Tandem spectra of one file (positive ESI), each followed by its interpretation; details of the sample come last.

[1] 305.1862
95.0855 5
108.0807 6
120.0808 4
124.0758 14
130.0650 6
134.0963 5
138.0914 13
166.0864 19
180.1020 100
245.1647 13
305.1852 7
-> Composition C17H25N2O3+; not identified further. Retention time: 216 s.
Assigned peaks: 305.1852 precursor; 245.1647 C15H21N2O+; 180.1020 C10H14NO2+; 166.0864 C9H12NO2+; 138.0914 C8H12NO+; 134.0963 C9H12N+; 130.0650 C9H8N+; 124.0758 C7H10NO+; 120.0808 C8H10N+; 108.0807 C7H10N+; 95.0855 C7H11+

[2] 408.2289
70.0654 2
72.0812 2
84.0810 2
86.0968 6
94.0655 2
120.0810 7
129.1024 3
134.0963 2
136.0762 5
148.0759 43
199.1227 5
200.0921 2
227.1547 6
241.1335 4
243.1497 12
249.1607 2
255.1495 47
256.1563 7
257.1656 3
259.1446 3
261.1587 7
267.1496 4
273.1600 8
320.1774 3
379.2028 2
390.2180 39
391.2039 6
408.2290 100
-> C24H30N3O3+; most likely C24H29N3O3 as [M+H]+. No structure assigned. Retention time: 188 s.
Assigned peaks: 408.2290 precursor; 390.2180 C24H28N3O2+; 379.2028 C23H27N2O3+; 273.1600 C16H21N2O2+; 267.1496 C17H19N2O+; 259.1446 C15H19N2O2+; 257.1656 C16H21N2O+; 256.1563 C16H20N2O+•; 255.1495 C16H19N2O+; 249.1607 C14H21N2O2+; 243.1497 C15H19N2O+; 241.1335 C15H17N2O+; 227.1547 C15H19N2+; 199.1227 C13H15N2+; 148.0759 C9H10NO+; 136.0762 C8H10NO+; 134.0963 C9H12N+; 129.1024 C6H13N2O+; 120.0810 C8H10N+; 94.0655 C6H8N+; 86.0968 C5H12N+; 84.0810 C5H10N+; 72.0812 C4H10N+; 70.0654 C4H8N+

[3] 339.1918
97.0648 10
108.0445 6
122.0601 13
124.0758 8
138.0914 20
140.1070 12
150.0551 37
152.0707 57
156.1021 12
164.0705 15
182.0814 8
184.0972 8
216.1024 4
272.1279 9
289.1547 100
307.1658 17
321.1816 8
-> Ion formula probably C17H27N2O5+. This ion alone may not settle the call. Retention time: 199 s.
Assigned peaks: 321.1816 C17H25N2O4+; 307.1658 C16H23N2O4+; 289.1547 C16H21N2O3+; 272.1279 C16H18NO3+; 184.0972 C9H14NO3+; 182.0814 C9H12NO3+; 164.0705 C9H10NO2+; 156.1021 C8H14NO2+; 152.0707 C8H10NO2+; 150.0551 C8H8NO2+; 140.1070 C8H14NO+; 138.0914 C8H12NO+; 124.0758 C7H10NO+; 122.0601 C7H8NO+; 108.0445 C6H6NO+; 97.0648 C6H9O+

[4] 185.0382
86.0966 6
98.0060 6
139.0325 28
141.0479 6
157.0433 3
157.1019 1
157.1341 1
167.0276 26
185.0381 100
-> Composition C7H9N2O2S+; not identified further. Retention time: 181 s.
Assigned peaks: 185.0381 precursor; 167.0276 C7H7N2OS+; 157.0433 C6H9N2OS+; 141.0479 C6H9N2S+; 139.0325 C6H7N2S+; 98.0060 C4H4NS+

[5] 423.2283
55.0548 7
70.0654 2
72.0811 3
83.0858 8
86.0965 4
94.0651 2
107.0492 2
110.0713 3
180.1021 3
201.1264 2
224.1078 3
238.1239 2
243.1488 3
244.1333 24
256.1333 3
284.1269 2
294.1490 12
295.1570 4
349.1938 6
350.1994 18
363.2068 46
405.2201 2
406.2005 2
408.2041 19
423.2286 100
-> C25H31N2O4+; most likely C25H30N2O4 as [M+H]+. No structure assigned. Retention time: 181 s.
Assigned peaks: 423.2286 precursor; 408.2041 C24H28N2O4+•; 406.2005 C25H28NO4+; 363.2068 C23H27N2O2+; 350.1994 C22H26N2O2+•; 294.1490 C19H20NO2+; 256.1333 C16H18NO2+; 244.1333 C15H18NO2+; 243.1488 C15H19N2O+; 224.1078 C15H14NO+; 180.1021 C10H14NO2+; 107.0492 C7H7O+; 94.0651 C6H8N+; 86.0965 C5H12N+; 83.0858 C6H11+; 72.0811 C4H10N+; 70.0654 C4H8N+; 55.0548 C4H7+

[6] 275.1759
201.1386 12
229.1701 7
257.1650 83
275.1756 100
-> C16H23N2O2+; most likely C16H22N2O2 as [M+H]+. No structure assigned. Retention time: 197 s.
Structure candidates for C16H22N2O2 [M+H]+, most likely first: CC(C)(Cc1nc2ccc(C(C)(C)C)cc2[nH]1)C(=O)O (0.30); CC(C)c1ccc2c(c1)nc(CC(C)(C)C(=O)O)n2C (0.03); not listed (0.67)
Assigned peaks: 275.1756 precursor; 257.1650 C16H21N2O+; 229.1701 C15H21N2+; 201.1386 C13H17N2+

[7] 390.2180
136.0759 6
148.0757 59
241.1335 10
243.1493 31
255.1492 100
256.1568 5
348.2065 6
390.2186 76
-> Composition C24H28N3O2+; not identified further. Retention time: 207 s.
Assigned peaks: 390.2186 precursor; 348.2065 C22H26N3O+; 255.1492 C16H19N2O+; 243.1493 C15H19N2O+; 241.1335 C15H17N2O+; 148.0757 C9H10NO+; 136.0759 C8H10NO+

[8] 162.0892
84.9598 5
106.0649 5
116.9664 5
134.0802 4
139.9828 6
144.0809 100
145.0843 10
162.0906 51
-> Unassigned. Retention time: 174 s.

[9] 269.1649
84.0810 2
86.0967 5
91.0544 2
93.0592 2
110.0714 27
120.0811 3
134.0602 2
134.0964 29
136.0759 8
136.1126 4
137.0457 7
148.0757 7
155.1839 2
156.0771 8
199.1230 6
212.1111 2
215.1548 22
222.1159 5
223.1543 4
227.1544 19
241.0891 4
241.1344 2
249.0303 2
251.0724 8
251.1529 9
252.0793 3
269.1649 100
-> Composition C17H21N2O+; not identified further. Retention time: 210 s.
Assigned peaks: 269.1649 precursor; 241.1344 C15H17N2O+; 227.1544 C15H19N2+; 222.1159 C15H14N2+•; 215.1548 C14H19N2+; 199.1230 C13H15N2+; 148.0757 C9H10NO+; 136.1126 C9H14N+; 136.0759 C8H10NO+; 134.0964 C9H12N+; 134.0602 C8H8NO+; 120.0811 C8H10N+; 91.0544 C7H7+; 86.0967 C5H12N+; 84.0810 C5H10N+

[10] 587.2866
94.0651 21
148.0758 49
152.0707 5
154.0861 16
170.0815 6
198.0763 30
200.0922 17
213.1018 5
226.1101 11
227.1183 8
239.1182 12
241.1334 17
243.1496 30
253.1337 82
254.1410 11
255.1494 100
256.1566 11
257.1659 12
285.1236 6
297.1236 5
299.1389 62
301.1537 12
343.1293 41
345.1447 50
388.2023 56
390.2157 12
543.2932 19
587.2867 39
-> C33H39N4O6+; most likely C33H38N4O6 as [M+H]+. No structure assigned. Likely class: Tetrapyrroles and derivatives. Retention time: 215 s.
Assigned peaks: 587.2867 precursor; 390.2157 C21H30N2O5+•; 388.2023 C24H26N3O2+; 345.1447 C18H21N2O5+; 343.1293 C18H19N2O5+; 299.1389 C17H19N2O3+; 297.1236 C17H17N2O3+; 285.1236 C16H17N2O3+; 257.1659 C16H21N2O+; 256.1566 C16H20N2O+•; 255.1494 C16H19N2O+; 254.1410 C16H18N2O+•; 253.1337 C16H17N2O+; 243.1496 C15H19N2O+; 241.1334 C15H17N2O+; 239.1182 C15H15N2O+; 227.1183 C14H15N2O+; 226.1101 C14H14N2O+•; 213.1018 C13H13N2O+; 200.0922 C9H14NO4+; 198.0763 C9H12NO4+; 170.0815 C8H12NO3+; 154.0861 C8H12NO2+; 152.0707 C8H10NO2+; 148.0758 C9H10NO+; 94.0651 C6H8N+

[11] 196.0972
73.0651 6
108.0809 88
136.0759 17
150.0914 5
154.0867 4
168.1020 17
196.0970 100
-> C10H14NO3+; most likely C10H13NO3 as [M+H]+. No structure assigned. Retention time: 191 s.
Structure candidates for C10H13NO3 [M+H]+, most likely first: 3-(5-formyl-2,4-dimethyl-1H-pyrrol-3-yl)propanoic acid, Cc1[nH]c(C=O)c(C)c1CCC(=O)O (0.47); 3-(2-formyl-4,5-dimethyl-1H-pyrrol-3-yl)propanoic acid, Cc1[nH]c(C=O)c(CCC(=O)O)c1C (0.04); 3-(4-ethyl-5-formyl-1H-pyrrol-3-yl)propanoic acid, CCc1c(CCC(=O)O)c[nH]c1C=O (0.03); 3-(3-formyl-2,4-dimethylpyrrol-1-yl)propanoic acid, Cc1cn(CCC(=O)O)c(C)c1C=O (0.03); not listed (0.43)
Assigned peaks: 196.0970 precursor; 168.1020 C9H14NO2+; 154.0867 C8H12NO2+; 150.0914 C9H12NO+; 136.0759 C8H10NO+; 108.0809 C7H10N+; 73.0651 C4H9O+

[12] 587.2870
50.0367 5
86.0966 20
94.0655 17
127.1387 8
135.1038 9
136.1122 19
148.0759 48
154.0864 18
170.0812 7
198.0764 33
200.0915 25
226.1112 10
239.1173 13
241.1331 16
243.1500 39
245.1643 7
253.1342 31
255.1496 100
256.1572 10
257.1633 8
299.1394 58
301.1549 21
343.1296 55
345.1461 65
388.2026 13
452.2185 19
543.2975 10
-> C33H39N4O6+; most likely C33H38N4O6 as [M+H]+. No structure assigned. Likely class: Tetrapyrroles and derivatives. Retention time: 192 s.
Assigned peaks: 543.2975 C32H39N4O4+; 452.2185 C25H30N3O5+; 388.2026 C24H26N3O2+; 343.1296 C18H19N2O5+; 301.1549 C17H21N2O3+; 299.1394 C17H19N2O3+; 255.1496 C16H19N2O+; 253.1342 C16H17N2O+; 245.1643 C15H21N2O+; 243.1500 C15H19N2O+; 241.1331 C15H17N2O+; 239.1173 C15H15N2O+; 200.0915 C9H14NO4+; 198.0764 C9H12NO4+; 170.0812 C8H12NO3+; 154.0864 C8H12NO2+; 148.0759 C9H10NO+; 136.1122 C9H14N+; 94.0655 C6H8N+; 86.0966 C5H12N+

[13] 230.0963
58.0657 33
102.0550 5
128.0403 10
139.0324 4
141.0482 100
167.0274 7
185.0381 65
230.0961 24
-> Composition C9H16N3O2S+; not identified further. Retention time: 189 s.
Assigned peaks: 230.0961 precursor; 185.0381 C7H9N2O2S+; 167.0274 C7H7N2OS+; 141.0482 C6H9N2S+; 139.0324 C6H7N2S+; 102.0550 C4H8NO2+; 58.0657 C3H8N+

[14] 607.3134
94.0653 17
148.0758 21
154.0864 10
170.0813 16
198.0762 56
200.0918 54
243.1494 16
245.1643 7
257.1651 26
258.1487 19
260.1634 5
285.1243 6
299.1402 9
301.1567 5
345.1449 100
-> Composition C33H43N4O7+; not identified further. This ion alone may not settle the call. Retention time: 180 s.
Assigned peaks: 345.1449 C18H21N2O5+; 285.1243 C16H17N2O3+; 258.1487 C16H20NO2+; 257.1651 C16H21N2O+; 245.1643 C15H21N2O+; 243.1494 C15H19N2O+; 200.0918 C9H14NO4+; 198.0762 C9H12NO4+; 170.0813 C8H12NO3+; 154.0864 C8H12NO2+; 148.0758 C9H10NO+; 94.0653 C6H8N+

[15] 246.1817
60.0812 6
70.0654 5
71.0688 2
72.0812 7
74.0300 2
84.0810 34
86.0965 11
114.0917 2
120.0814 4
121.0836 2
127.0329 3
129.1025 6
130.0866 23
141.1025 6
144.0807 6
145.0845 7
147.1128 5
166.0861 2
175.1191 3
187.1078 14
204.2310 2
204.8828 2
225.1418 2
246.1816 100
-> Composition C11H24N3O3+; not identified further. Retention time: 175 s.
Structure candidates for C11H24N3O3 [M]+, most likely first: C[N+](C)(C)CC(=O)NCCCCC(N)C(=O)O (0.28); C[N+](C)(C)CC(=O)NC(CCCCN)C(=O)O (in silico) (0.07); not listed (0.65)
Assigned peaks: 246.1816 precursor; 187.1078 C8H15N2O3+; 147.1128 C6H15N2O2+; 141.1025 C7H13N2O+; 130.0866 C6H12NO2+; 129.1025 C6H13N2O+; 120.0814 C8H10N+; 114.0917 C6H12NO+; 86.0965 C5H12N+; 84.0810 C5H10N+; 72.0812 C4H10N+; 70.0654 C4H8N+; 60.0812 C3H10N+

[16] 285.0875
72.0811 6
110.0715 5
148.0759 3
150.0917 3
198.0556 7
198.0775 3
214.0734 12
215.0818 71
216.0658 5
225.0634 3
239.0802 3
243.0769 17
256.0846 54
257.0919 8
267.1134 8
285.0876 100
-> Formula C15H12N2O4 ([M+H]+), rings plus double bonds: 11. No structure assigned. Retention time: 186 s.
Assigned peaks: 285.0876 precursor; 257.0919 C14H13N2O3+; 256.0846 C14H12N2O3+•; 243.0769 C13H11N2O3+; 216.0658 C12H10NO3+; 215.0818 C12H11N2O2+; 214.0734 C12H10N2O2+•; 198.0556 C12H8NO2+; 148.0759 C9H10NO+

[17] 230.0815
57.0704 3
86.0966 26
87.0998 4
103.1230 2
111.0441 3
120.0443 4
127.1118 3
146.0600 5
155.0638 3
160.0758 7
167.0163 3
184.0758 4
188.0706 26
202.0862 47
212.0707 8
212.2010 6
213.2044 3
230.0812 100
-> Composition C13H12NO3+; not identified further. Retention time: 211 s.
Assigned peaks: 230.0812 precursor; 212.0707 C13H10NO2+; 202.0862 C12H12NO2+; 188.0706 C11H10NO2+; 184.0758 C12H10NO+; 160.0758 C10H10NO+; 146.0600 C9H8NO+; 120.0443 C7H6NO+; 111.0441 C6H7O2+

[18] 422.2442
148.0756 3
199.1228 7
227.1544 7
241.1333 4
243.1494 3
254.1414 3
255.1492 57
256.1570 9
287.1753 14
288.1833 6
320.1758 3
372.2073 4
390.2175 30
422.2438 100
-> C25H32N3O3+; most likely C25H31N3O3 as [M+H]+. No structure assigned. Retention time: 203 s.
Assigned peaks: 422.2438 precursor; 390.2175 C24H28N3O2+; 372.2073 C24H26N3O+; 320.1758 C20H22N3O+; 288.1833 C17H24N2O2+•; 287.1753 C17H23N2O2+; 256.1570 C16H20N2O+•; 255.1492 C16H19N2O+; 243.1494 C15H19N2O+; 241.1333 C15H17N2O+; 227.1544 C15H19N2+; 199.1228 C13H15N2+; 148.0756 C9H10NO+

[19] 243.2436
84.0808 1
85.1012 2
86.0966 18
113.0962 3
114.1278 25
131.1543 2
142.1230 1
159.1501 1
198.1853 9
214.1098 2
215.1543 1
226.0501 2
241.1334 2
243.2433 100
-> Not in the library, but it fragments like a known compound (CCCCCCC(=O)NCCCCCNC(C)=O) offset by -13.9793 = +H2 -O. That gives C14H30N2O ([M+H]+). The scaffold is a hypothesis. Retention time: 190 s.
Assigned peaks: 243.2433 precursor; 198.1853 C12H24NO+; 131.1543 C7H19N2+; 114.1278 C7H16N+; 113.0962 C7H13O+; 86.0966 C5H12N+; 84.0808 C5H10N+

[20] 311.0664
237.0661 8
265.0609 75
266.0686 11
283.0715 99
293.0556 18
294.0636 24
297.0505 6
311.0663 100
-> C16H11N2O5+; most likely C16H10N2O5 as [M+H]+. No structure assigned. Retention time: 214 s.
Assigned peaks: 311.0663 precursor; 297.0505 C15H9N2O5+; 294.0636 C16H10N2O4+•; 293.0556 C16H9N2O4+; 283.0715 C15H11N2O4+; 266.0686 C15H10N2O3+•; 265.0609 C15H9N2O3+; 237.0661 C14H9N2O2+

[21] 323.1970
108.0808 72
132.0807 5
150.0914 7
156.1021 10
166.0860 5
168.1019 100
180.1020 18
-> Ion formula probably C17H27N2O4+. Retention time: 206 s.
Assigned peaks: 180.1020 C10H14NO2+; 168.1019 C9H14NO2+; 166.0860 C9H12NO2+; 156.1021 C8H14NO2+; 150.0914 C9H12NO+; 132.0807 C9H10N+; 108.0808 C7H10N+

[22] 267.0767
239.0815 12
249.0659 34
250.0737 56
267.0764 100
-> C15H11N2O3+; most likely C15H10N2O3 as [M+H]+. No structure assigned. Retention time: 201 s.
Structure candidates for C15H10N2O3 [M+H]+, most likely first: COc1ccc2c3cc[n+]([O-])c4ccc(=O)n(c2c1)c34 (0.04); 2,12-dihydroxybenzimidazolo[2,1-a]isoquinolin-3-one, O=c1cc2ccn3c4ccccc4n(O)c3c-2cc1O (0.04); [O-][n+]1c2c(O)cccc2cc2c1c1ccccc1n2O (in silico) (0.03); not listed (0.89)
Assigned peaks: 267.0764 precursor; 250.0737 C15H10N2O2+•; 249.0659 C15H9N2O2+; 239.0815 C14H11N2O2+

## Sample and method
Source given for the study: environmental samples
Instrument: Q Exactive
Method: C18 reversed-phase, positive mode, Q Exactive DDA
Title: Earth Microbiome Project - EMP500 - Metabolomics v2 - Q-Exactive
